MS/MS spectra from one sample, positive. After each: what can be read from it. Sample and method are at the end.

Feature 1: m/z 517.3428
123.1206:4 138.9510:4 147.1179:5[C11H15+] 150.9875:5 165.1241:3 172.1008:4 175.0103:5 184.8948:3 188.9331:3 241.0633:4 251.0469:47[C12H12O4P+] 252.0484:14 253.0593:4 307.1083:83[C16H20O4P+] 308.1120:17 308.1715:3 309.1090:6 309.1634:4[C17H26O3P+] 326.1287:4 328.2645:3 330.9026:4 362.1143:3 363.1716:100[C20H28O4P+ loss of C11H22] 364.1744:19 365.1027:4 365.1755:10 419.2343:20[C24H36O4P+ loss of C7H14] 420.2394:6 421.2822:3 471.4500:4 475.2982:7[C28H44O4P+ loss of C3H6] 478.0682:4 488.3368:5 515.3438:10 515.3757:7 515.4520:4
Result: Ion C31H50O4P+, likely [M+H]+ of C31H49O4P; structure open. Class: Organic phosphoric acids and derivatives. (p = 0.91). RT = 9.7 min.
Possible structures for C31H49O4P [M+H]+ (probability): CC(C)OP(=O)(Oc1ccc(C(C)(C)C)cc1C(C)(C)C)Oc1ccc(C(C)(C)C)cc1C(C)(C)C (in silico) 14%; CCCOP(=O)(Oc1ccc(C(C)(C)C)cc1C(C)(C)C)Oc1ccc(C(C)(C)C)cc1C(C)(C)C (in silico) 6%; other 80%

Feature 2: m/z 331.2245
68.8935:8 92.0569:13 93.0739:13 97.0650:11[C6H9O+] 105.0349:8[C7H5O+] 105.0712:14[C8H9+] 107.0489:9[C7H7O+] 109.1003:11 111.0804:11[C7H11O+] 115.0520:25 117.0721:12 119.0859:13[C9H11+] 120.0868:8 121.0621:19[C6H10NaO+] 128.0570:12 129.0704:13[C10H9+] 131.0855:34[C10H11+] 137.1319:11 140.9852:10 141.0726:9 143.0853:13[C11H11+ loss of C8H21NaO3] 143.9607:8 145.0996:10 149.0241:9 151.1108:33 159.1156:11 161.0977:13[C11H13O+ loss of C8H19NaO2] 165.1164:10 167.0882:11 201.8635:13 203.1461:8 214.0482:8 218.8697:14 245.2273:13[C18H29+ loss of CH3NaO3] 281.0933:11 331.2231:100[C19H32NaO3+ (precursor)]
Result: Ion formula C19H32NaO3+; adduct and structure open. This ion alone may not settle the call. (p = 0.91). RT = 7.7 min

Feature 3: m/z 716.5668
85.0308:4 97.1031:3 107.0841:5 163.1481:3 177.1578:3 236.2325:10 237.2400:4 252.2677:20[C17H34N+] 254.2445:8 264.2685:100[C18H34N+] 265.2711:27 266.2782:4 272.2608:3[C16H34NO2+] 282.2760:18 283.2831:6 506.4920:10[C33H64NO2+] 507.4967:4 518.4920:27[C34H64NO2+ loss of C6H14O7] 519.4988:5 520.5092:9[C34H66NO2+ loss of C6H12O7] 536.5039:15[C34H66NO3+ loss of C6H12O6] 579.5216:4 697.5053:3 698.5547:8 699.5547:9
Result: [M+H]+ of C40H77NO9. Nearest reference: HexCer 34:1;O3; the fit is partial. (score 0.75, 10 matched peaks). RT = 9.6 min

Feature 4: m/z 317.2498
91.0543:56[C7H7+] 93.0705:55[C7H9+] 95.0866:57[C7H11+] 105.0716:100[C8H9+] 107.0875:57 109.1015:27[C8H13+] 117.0720:30 119.0868:79[C9H11+ loss of C12H22O2] 121.1020:70[C9H13+ loss of C12H20O2] 123.1159:26[C9H15+ loss of C12H18O2] 129.0705:25[C10H9+ loss of C11H24O2] 131.0853:93[C10H11+ loss of C11H22O2] 133.1011:60[C10H13+ loss of C11H20O2] 135.1172:49[C10H15+ loss of C11H18O2] 141.0713:32[C11H9+ loss of C10H24O2] 143.0842:40[C11H11+ loss of C10H22O2] 145.1033:57 147.1169:71[C11H15+ loss of C10H18O2] 157.1017:23[C12H13+ loss of C9H20O2] 159.1187:63[C12H15+ loss of C9H18O2] 160.1202:27 161.0962:37[C11H13O+ loss of C10H20O] 161.1330:65[C12H17+ loss of C9H16O2] 169.1042:41 173.1361:49 175.1156:38 175.1501:27[C13H19+ loss of C8H14O2] 183.1189:38 185.1324:39[C14H17+ loss of C7H16O2] 187.1492:39[C14H19+ loss of C7H14O2] 201.1646:37[C15H21+ loss of C6H12O2] 203.1458:38 211.1450:26 235.1695:27[C15H23O2+ loss of C6H10] 267.2123:28[C20H27+ loss of CH6O2] 317.2460:40[C21H33O2+ (precursor)]
Result: Ion formula C21H33O2+; adduct and structure open. (p = 1.00). RT = 8.5 min

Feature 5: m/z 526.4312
63.0594:4 85.1058:5 87.0478:9 89.0600:38 90.0626:4 90.9759:3 93.0686:4 118.0780:3 133.0855:100 134.0891:7 135.0905:3 151.0939:4 158.0837:4 159.0353:3 175.0918:4 177.1125:30 179.2193:3 183.2093:3 195.1225:8[C8H19O5+] 221.1379:17 239.1471:9[C10H23O6+] 240.0889:4 240.1551:4 241.0910:3 242.2994:4 245.9511:3 276.0601:3 278.9643:3 283.1742:13[C12H27O7+] 326.3796:3 327.2013:50[C14H31O8+ loss of C13H29N] 328.1985:8[C13H30NO8+ loss of C14H30] 329.1980:4 373.0675:3 383.8603:4 390.2351:3
Result: Ion C27H60NO8+, likely [M+NH4]+ of C27H56O8; structure open. Class: Organooxygen compounds. (p = 0.94). RT = 7.6 min.
Possible structures for C27H56O8 [M+NH4]+ (probability): CCCCCCCCCCCCCOCCOCCOCCOCCOCCOCCOCCO 19%; CCCCCCCCCCCC(C)OCCOCCOCCOCCOCCOCCOCCO (in silico) 10%; other 71%

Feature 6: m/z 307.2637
60.9667:19 81.0711:40[C6H9+] 82.0728:17 91.0560:17[C7H7+] 93.0715:42[C7H9+] 95.0849:100[C7H11+] 97.1045:24 105.0703:30[C8H9+] 107.0848:18[C8H11+] 109.1009:72[C8H13+ loss of C12H22O2] 113.9441:17 119.0858:25[C9H11+ loss of C11H24O2] 121.1010:31[C9H13+ loss of C11H22O2] 123.0769:18 123.1188:18[C9H15+ loss of C11H20O2] 131.0854:30[C10H11+ loss of C10H24O2] 133.1018:63[C10H13+ loss of C10H22O2] 135.0889:20 135.1179:35[C10H15+ loss of C10H20O2] 137.0969:17[C9H13O+ loss of C11H22O] 141.0731:19 145.1010:27[C11H13+ loss of C9H22O2] 149.0984:21 159.0760:16 171.1249:19 173.1335:28 177.1304:26 177.1627:18[C13H21+ loss of C7H14O2] 187.1530:19 195.1399:16[C12H19O2+ loss of C8H16] 195.1732:16[C13H23O+ loss of C7H12O] 201.1642:19 218.8681:21 220.8730:17 251.2048:20 259.2334:16
Result: Ion formula C20H35O2+; adduct and structure open. (p = 0.99). RT = 8.3 min

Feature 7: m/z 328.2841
81.0712:32[C6H9+] 91.0540:30[C7H7+] 93.0704:71[C7H9+] 95.0847:42[C7H11+] 97.0633:25 97.1015:28[C7H13+] 107.0851:100[C8H11+] 109.0657:18[C7H9O+] 109.1013:68[C8H13+] 111.0800:36[C7H11O+] 117.0687:36[C9H9+] 119.0867:50[C9H11+] 121.1016:56[C9H13+] 123.1178:33[C9H15+] 125.0952:33[C8H13O+] 131.0866:28[C10H11+ loss of C9H27NO3] 132.0869:20 135.0805:36[C9H11O+ loss of C10H27NO2] 135.1170:47[C10H15+ loss of C9H23NO3] 136.1204:19 137.1324:21[C10H17+ loss of C9H21NO3] 141.1298:21 145.1005:26[C11H13+ loss of C8H25NO3] 147.1182:82[C11H15+ loss of C8H23NO3] 148.1180:17 149.1326:41[C11H17+ loss of C8H21NO3] 151.1139:17 153.0964:19 153.1274:24[C10H17O+ loss of C9H21NO2] 163.1111:29[C11H15O+ loss of C8H23NO2] 165.1288:28[C11H17O+ loss of C8H21NO2] 173.1313:32[C13H17+ loss of C6H21NO3] 223.1753:19 243.2098:36[C18H27+ loss of CH11NO3] 261.2194:69[C18H29O+ loss of CH9NO2] 279.2315:90[C18H31O2+ loss of CH7NO]
Result: Ion C19H38NO3+, likely [M+NH4]+ of C19H34O3; structure open. (p = 0.92). RT = 8.0 min

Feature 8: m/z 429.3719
107.0891:9 109.0982:5 121.1006:6[C9H13+] 135.0819:8[C9H11O+] 137.0576:6 137.0953:15[C9H13O+] 139.0738:6 147.1146:5 149.0969:8[C10H13O+] 149.1319:5[C11H17+] 159.1170:5[C12H15+] 161.0956:12[C11H13O+] 163.1109:22[C11H15O+] 164.1135:5 165.0910:100[C10H13O2+] 166.0952:12 167.0738:5 173.0918:7 175.1099:10 177.0910:27[C11H13O2+] 178.0938:4 179.1044:6 189.1248:6 190.0954:7 191.1083:27[C12H15O2+] 191.1395:6 205.1219:25[C13H17O2+] 205.1487:5 206.1200:6 207.1304:4 215.1461:4 219.1392:10[C14H19O2+] 233.1522:4[C15H21O2+ loss of C14H28] 247.1659:5 427.3040:6 429.3739:19[C29H49O2+ (precursor)]
Result: Ion formula C29H49O2+; adduct and structure open. (p = 0.96). RT = 10.0 min.
Possible structures for C29H48O2 [M+H]+ (probability): C=C(C)CCCC(C)CCCC(C)CCCC1(C)CCc2c(C)c(O)c(C)c(C)c2O1 30%; C=C(C)C(CCC(C)CCCC(C)C)CCC1(C)CCc2c(C)c(O)c(C)c(C)c2O1 3%; other 67%

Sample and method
Organism or sample type: Homo sapiens
Mass spectrometer: maXis
Material: breast milk
Method: RPLC positive mode, maXis impact HD
Data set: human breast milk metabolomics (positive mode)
